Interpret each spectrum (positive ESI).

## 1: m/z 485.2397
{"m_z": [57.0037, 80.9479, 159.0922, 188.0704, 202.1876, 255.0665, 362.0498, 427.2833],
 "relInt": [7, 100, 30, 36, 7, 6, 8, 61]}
Not annotated. Eluted at 385 s.

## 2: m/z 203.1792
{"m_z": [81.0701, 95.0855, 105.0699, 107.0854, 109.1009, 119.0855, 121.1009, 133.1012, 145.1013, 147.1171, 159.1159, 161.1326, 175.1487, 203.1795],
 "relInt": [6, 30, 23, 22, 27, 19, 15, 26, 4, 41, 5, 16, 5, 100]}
The ion is C15H23+. Eluted at 378 s.
Assigned peaks: 81.0701 C6H9+ | 95.0855 C7H11+ | 105.0699 C8H9+ (C7H14 lost) | 107.0854 C8H11+ (C7H12 lost) | 109.1009 C8H13+ (C7H10 lost) | 119.0855 C9H11+ (C6H12 lost) | 121.1009 C9H13+ (C6H10 lost) | 133.1012 C10H13+ (C5H10 lost) | 145.1013 C11H13+ (C4H10 lost) | 147.1171 C11H15+ (C4H8 lost) | 159.1159 C12H15+ (C3H8 lost) | 161.1326 C12H17+ (C3H6 lost) | 175.1487 C13H19+ (C2H4 lost) | 203.1795 C15H23+ (precursor)

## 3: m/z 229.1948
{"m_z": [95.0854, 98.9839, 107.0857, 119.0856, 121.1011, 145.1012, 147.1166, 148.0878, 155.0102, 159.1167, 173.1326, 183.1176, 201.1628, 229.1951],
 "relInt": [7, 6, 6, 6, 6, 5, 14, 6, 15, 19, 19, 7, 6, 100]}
The ion is C17H25+. Eluted at 382 s.
Assigned peaks: 95.0854 C7H11+ | 107.0857 C8H11+ | 119.0856 C9H11+ | 121.1011 C9H13+ | 145.1012 C11H13+ (C6H12 lost) | 147.1166 C11H15+ (C6H10 lost) | 159.1167 C12H15+ (C5H10 lost) | 173.1326 C13H17+ (C4H8 lost) | 201.1628 C15H21+ (C2H4 lost) | 229.1951 C17H25+ (precursor)

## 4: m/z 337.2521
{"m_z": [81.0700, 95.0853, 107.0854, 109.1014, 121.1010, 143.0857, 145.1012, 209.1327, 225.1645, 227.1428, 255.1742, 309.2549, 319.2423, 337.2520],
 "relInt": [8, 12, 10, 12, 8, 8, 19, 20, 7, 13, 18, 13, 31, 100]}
The ion is C24H33O+. Eluted at 383 s.
Assigned peaks: 81.0700 C6H9+ | 95.0853 C7H11+ | 107.0854 C8H11+ | 109.1014 C8H13+ | 121.1010 C9H13+ | 143.0857 C11H11+ | 145.1012 C11H13+ | 209.1327 C16H17+ | 225.1645 C17H21+ | 227.1428 C16H19O+ | 255.1742 C18H23O+ (C6H10 lost) | 319.2423 C24H31+ (H2O lost) | 337.2520 C24H33O+ (precursor)

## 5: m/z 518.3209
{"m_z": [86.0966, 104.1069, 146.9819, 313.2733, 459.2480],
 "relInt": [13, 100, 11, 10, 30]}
Lipid LPC 16:0 (C24H50NO7P, [M+Na]+), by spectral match. Compound class: lysophosphatidylcholine. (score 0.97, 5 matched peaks). Eluted at 373 s.
Assigned peaks: 86.0966 C5H12N+ | 104.1069 C5H14NO+ | 146.9819 C2H5NaO4P+ | 313.2733 C19H37O3+ | 459.2480 C21H41NaO7P+ (C3H9N lost)

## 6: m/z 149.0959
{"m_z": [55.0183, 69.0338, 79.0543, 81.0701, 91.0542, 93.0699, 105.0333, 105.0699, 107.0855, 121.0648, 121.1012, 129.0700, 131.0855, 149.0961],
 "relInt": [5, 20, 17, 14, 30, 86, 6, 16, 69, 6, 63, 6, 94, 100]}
The ion is C10H13O+. Eluted at 382 s.
Assigned peaks: 55.0183 C3H3O+ (C7H10 lost) | 69.0338 C4H5O+ (C6H8 lost) | 79.0543 C6H7+ (C4H6O lost) | 81.0701 C6H9+ (C4H4O lost) | 91.0542 C7H7+ (C3H6O lost) | 93.0699 C7H9+ (C3H4O lost) | 105.0333 C7H5O+ (C3H8 lost) | 105.0699 C8H9+ (C2H4O lost) | 107.0855 C8H11+ (C2H2O lost) | 121.0648 C8H9O+ (C2H4 lost) | 121.1012 C9H13+ (CO lost) | 131.0855 C10H11+ (H2O lost) | 149.0961 C10H13O+ (precursor)

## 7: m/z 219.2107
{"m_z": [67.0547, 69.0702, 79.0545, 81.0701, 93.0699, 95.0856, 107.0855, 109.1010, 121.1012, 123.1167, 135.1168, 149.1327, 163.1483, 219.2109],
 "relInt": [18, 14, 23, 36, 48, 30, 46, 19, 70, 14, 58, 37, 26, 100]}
The ion is C16H27+. Eluted at 374 s.
Assigned peaks: 67.0547 C5H7+ | 69.0702 C5H9+ | 79.0545 C6H7+ | 81.0701 C6H9+ | 93.0699 C7H9+ | 95.0856 C7H11+ | 107.0855 C8H11+ | 109.1010 C8H13+ | 121.1012 C9H13+ (C7H14 lost) | 123.1167 C9H15+ (C7H12 lost) | 135.1168 C10H15+ (C6H12 lost) | 149.1327 C11H17+ (C5H10 lost) | 163.1483 C12H19+ (C4H8 lost) | 219.2109 C16H27+ (precursor)

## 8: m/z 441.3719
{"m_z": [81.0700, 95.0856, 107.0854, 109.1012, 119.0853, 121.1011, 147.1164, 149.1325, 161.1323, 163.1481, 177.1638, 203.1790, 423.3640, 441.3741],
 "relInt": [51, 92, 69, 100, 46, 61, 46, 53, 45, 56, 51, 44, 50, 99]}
The ion is C30H49O2+. Likely class: Prenol lipids. Eluted at 381 s.
Assigned peaks: 81.0700 C6H9+ | 95.0856 C7H11+ | 107.0854 C8H11+ | 109.1012 C8H13+ | 119.0853 C9H11+ | 121.1011 C9H13+ | 147.1164 C11H15+ | 149.1325 C11H17+ | 161.1323 C12H17+ | 163.1481 C12H19+ | 177.1638 C13H21+ | 203.1790 C15H23+ | 441.3741 C30H49O2+ (precursor)

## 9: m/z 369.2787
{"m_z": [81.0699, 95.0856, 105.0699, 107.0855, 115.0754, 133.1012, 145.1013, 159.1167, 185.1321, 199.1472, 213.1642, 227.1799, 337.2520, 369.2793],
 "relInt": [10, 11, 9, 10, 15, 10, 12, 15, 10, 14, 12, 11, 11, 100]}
The ion is C25H37O2+. Likely class: Steroids and steroid derivatives. Eluted at 384 s.
Assigned peaks: 81.0699 C6H9+ | 95.0856 C7H11+ | 105.0699 C8H9+ | 107.0855 C8H11+ | 115.0754 C6H11O2+ | 133.1012 C10H13+ | 145.1013 C11H13+ | 159.1167 C12H15+ | 185.1321 C14H17+ | 199.1472 C15H19+ | 213.1642 C16H21+ | 227.1799 C17H23+ | 337.2520 C24H33O+ (CH4O lost) | 369.2793 C25H37O2+ (precursor)

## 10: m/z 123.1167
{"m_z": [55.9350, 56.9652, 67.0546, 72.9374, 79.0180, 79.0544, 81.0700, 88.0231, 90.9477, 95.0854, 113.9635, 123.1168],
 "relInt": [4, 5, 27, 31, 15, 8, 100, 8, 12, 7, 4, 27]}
The ion is C9H15+. Eluted at 374 s.
Assigned peaks: 67.0546 C5H7+ (C4H8 lost) | 79.0544 C6H7+ (C3H8 lost) | 81.0700 C6H9+ (C3H6 lost) | 95.0854 C7H11+ (C2H4 lost) | 123.1168 C9H15+ (precursor)

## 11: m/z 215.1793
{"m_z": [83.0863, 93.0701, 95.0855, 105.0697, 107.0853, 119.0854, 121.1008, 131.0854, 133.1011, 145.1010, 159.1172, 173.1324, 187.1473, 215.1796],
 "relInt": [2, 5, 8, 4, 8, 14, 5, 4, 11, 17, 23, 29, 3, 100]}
The ion is C16H23+. Eluted at 382 s.
Assigned peaks: 83.0863 C6H11+ | 93.0701 C7H9+ | 95.0855 C7H11+ | 105.0697 C8H9+ | 107.0853 C8H11+ | 119.0854 C9H11+ (C7H12 lost) | 121.1008 C9H13+ (C7H10 lost) | 131.0854 C10H11+ (C6H12 lost) | 133.1011 C10H13+ (C6H10 lost) | 145.1010 C11H13+ (C5H10 lost) | 159.1172 C12H15+ (C4H8 lost) | 173.1324 C13H17+ (C3H6 lost) | 187.1473 C14H19+ (C2H4 lost) | 215.1796 C16H23+ (precursor)

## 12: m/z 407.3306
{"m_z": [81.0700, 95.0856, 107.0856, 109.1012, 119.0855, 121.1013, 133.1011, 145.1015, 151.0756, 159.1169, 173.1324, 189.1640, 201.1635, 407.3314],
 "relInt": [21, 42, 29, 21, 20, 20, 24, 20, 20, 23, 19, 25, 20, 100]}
The ion is C29H43O+. Eluted at 379 s.
Assigned peaks: 81.0700 C6H9+ | 95.0856 C7H11+ | 107.0856 C8H11+ | 109.1012 C8H13+ | 119.0855 C9H11+ | 121.1013 C9H13+ | 133.1011 C10H13+ | 145.1015 C11H13+ | 159.1169 C12H15+ | 173.1324 C13H17+ | 189.1640 C14H21+ | 201.1635 C15H21+ | 407.3314 C29H43O+ (precursor)

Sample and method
Organism: Mus musculus
Mass spectrometer: Q Exactive
Study design: Male C57BL/6N mice were immunized with heat-killed Mycobacterium vaccae or vehicle, then kept under normal light:dark cycles or chronic disruption of rhythms, with some exposed to social defeat. Fecal metabolomes were profiled by LC-MS/MS on days -1, 48 and 62 to test effects of immunization and rhythm disruption.
Time: day 48
Method: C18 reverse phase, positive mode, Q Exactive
Setting: normal light:dark cycle
Latitude and longitude as deposited: 40.10 N, 107.25 W
Treatment: heat-killed Mycobacterium vaccae immunization (vs vehicle)
Strain: C57BL/6N
Social defeat: SHC
Material: feces
Dataset: ONR Primary - Stool
MassIVE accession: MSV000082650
